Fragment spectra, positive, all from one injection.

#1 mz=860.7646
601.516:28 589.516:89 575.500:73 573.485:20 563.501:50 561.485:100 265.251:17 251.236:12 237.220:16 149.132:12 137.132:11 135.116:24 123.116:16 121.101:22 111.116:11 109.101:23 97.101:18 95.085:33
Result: Level 3: TG 51:3 | C54H98O6 | [M+NH4]+. Retention time: 69.3 min.

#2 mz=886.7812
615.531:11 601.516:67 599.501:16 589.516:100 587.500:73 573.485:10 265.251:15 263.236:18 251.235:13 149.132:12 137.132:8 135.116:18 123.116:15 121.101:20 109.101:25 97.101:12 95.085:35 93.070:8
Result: Lipid: TG 53:4 (C56H100O6, [M+NH4]+). Retention time: 69.4 min.

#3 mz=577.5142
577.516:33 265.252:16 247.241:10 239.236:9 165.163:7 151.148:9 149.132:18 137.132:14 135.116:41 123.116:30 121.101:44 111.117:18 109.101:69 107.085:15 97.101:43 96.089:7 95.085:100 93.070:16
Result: Fragment formulas: 121.101 C9H13+, 109.101 C8H13+, 95.085 C7H11+. The ion is C37H69O4+. Likely class: Glycerolipids. Retention time: 69.6 min.

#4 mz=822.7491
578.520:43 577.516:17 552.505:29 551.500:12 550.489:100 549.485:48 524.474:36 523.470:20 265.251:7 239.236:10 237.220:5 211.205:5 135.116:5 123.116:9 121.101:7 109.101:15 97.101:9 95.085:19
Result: Assigned ions: 549.485 C35H65O4+, 523.470 C33H63O4+, 95.085 C7H11+. [M+NH4]+ of TG 48:1, C51H96O6 (rule-based lipid annotation). Retention time: 69.7 min.

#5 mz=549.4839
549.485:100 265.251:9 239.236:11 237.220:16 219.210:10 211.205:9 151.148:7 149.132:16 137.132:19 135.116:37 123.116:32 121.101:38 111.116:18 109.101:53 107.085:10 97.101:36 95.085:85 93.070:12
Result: Main product ions: 135.116 C10H15+, 123.116 C9H15+, 121.101 C9H13+, 109.101 C8H13+, 97.101 C7H13+, 95.085 C7H11+. Ion C35H65O4+, likely [M+H-H2O]+ of C35H66O5; structure open. Likely class: Glycerolipids. Retention time: 69.8 min.

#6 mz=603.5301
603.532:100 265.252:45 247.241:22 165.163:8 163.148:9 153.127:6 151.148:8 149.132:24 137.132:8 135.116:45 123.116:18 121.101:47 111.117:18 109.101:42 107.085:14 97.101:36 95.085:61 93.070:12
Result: The ion is C39H71O4+. Likely class: Glycerolipids. Retention time: 69.8 min.

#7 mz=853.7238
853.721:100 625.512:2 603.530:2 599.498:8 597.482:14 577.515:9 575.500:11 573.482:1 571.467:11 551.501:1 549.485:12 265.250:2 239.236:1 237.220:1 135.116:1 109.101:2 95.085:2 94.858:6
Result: Fragment formulas: 597.482 C37H66NaO4+, 95.085 C7H11+. Ion C53H98NaO6+, likely [M+Na]+ of C53H98O6; structure open. Likely class: Glycerolipids. Retention time: 69.8 min.

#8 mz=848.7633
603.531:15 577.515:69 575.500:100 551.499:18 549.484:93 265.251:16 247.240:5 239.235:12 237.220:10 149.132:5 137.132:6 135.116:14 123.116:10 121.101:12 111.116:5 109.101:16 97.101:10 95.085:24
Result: Lipid: TG 50:2 (C53H98O6, [M+NH4]+). Retention time: 69.8 min.

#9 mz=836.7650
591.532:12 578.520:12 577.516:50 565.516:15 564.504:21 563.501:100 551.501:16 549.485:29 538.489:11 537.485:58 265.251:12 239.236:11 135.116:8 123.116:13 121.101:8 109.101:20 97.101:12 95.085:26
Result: Level 3: TG 49:1 | C52H98O6 | [M+NH4]+. Retention time: 70.1 min.

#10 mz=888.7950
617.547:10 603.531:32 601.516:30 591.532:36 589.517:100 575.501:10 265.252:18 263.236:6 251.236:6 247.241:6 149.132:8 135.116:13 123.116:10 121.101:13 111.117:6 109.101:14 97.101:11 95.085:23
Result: Fragment formulas: 603.531 C39H71O4+, 601.516 C39H69O4+, 591.532 C38H71O4+, 589.517 C38H69O4+. Level 3: TG 53:3 | C56H102O6 | [M+NH4]+. Retention time: 70.1 min.

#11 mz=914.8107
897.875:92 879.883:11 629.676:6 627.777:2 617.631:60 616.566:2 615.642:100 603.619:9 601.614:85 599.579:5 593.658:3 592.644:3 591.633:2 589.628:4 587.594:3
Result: The ion is C58H108NO6+. Likely class: Glycerolipids. Retention time: 70.3 min.

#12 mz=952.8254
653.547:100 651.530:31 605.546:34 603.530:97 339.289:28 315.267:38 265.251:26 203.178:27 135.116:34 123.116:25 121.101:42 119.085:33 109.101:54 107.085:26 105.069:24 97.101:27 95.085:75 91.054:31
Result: Fragments: 653.547 C43H73O4+, 603.530 C39H71O4+, 95.085 C7H11+. Level 3: TG 58:6 | C61H106O6 | [M+NH4]+. Retention time: 70.5 min.

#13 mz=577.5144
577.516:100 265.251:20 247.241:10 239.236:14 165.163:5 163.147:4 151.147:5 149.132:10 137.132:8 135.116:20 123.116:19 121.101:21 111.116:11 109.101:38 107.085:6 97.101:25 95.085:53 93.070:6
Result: Peaks explained: 109.101 C8H13+, 95.085 C7H11+. The ion is C37H69O4+. Likely class: Glycerolipids. Retention time: 70.6 min.

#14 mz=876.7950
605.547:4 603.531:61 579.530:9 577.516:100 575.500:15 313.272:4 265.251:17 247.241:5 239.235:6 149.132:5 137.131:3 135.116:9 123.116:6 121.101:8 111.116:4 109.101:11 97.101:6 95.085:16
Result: Peaks explained: 603.531 C39H71O4+, 577.516 C37H69O4+, 265.251 C18H33O+. [M+NH4]+ of TG 52:2, C55H102O6 (rule-based lipid annotation). Retention time: 70.8 min.

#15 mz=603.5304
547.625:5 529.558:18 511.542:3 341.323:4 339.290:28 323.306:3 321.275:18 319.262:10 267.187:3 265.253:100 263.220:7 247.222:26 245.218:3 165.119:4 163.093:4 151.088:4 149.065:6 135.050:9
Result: The ion is C39H71O4+. Retention time: 70.8 min.

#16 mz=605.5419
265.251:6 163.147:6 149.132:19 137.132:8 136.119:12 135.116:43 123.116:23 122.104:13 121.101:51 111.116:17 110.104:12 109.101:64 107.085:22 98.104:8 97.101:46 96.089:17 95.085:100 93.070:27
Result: Ion C39H73O4+, likely [M+H-H2O]+ of C39H74O5; structure open. Likely class: Glycerolipids. Retention time: 70.9 min.

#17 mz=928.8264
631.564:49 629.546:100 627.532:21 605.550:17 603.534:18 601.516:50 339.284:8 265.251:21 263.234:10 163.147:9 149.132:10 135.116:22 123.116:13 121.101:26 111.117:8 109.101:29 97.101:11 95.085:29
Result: Level 3: TG 56:4 | C59H106O6 | [M+NH4]+. Only the total of carbons and double bonds is known. Retention time: 70.9 min.

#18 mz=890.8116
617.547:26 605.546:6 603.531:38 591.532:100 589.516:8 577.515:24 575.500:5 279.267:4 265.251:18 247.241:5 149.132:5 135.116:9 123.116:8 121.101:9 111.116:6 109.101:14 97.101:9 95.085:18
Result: Fragment formulas: 603.531 C39H71O4+, 591.532 C38H71O4+. [M+NH4]+ of TG 53:2, C56H104O6 (rule-based lipid annotation). Retention time: 71.0 min.

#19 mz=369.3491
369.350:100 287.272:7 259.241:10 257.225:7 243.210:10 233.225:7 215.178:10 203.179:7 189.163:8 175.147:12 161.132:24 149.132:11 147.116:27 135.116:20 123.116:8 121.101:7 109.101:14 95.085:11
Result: The ion is C27H45+. Likely class: Steroids and steroid derivatives. Retention time: 71.2 min.

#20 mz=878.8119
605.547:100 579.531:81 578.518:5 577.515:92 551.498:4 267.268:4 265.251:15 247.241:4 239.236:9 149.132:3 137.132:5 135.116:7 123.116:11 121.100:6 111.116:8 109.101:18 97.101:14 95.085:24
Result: triacylglycerol; TG 52:1; C55H104O6; [M+NH4]+. Retention time: 71.2 min.

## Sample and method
Organism or sample type: Mus musculus
Mass spectrometer: LTQ Orbitrap Velos Pro
Study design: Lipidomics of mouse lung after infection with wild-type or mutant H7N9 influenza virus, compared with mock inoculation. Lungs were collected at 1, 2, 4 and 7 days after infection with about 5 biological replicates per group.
This injection: method: lipidomics LC-MS/MS positive mode, LTQ Orbitrap Velos Pro; material: lung; time: 2 days
Data set: Mouse lung lipidomics response to a wild type infectious clone of H7N9 Influenza virus and mutants
Tags: omics, lipidomics, H7N9
MassIVE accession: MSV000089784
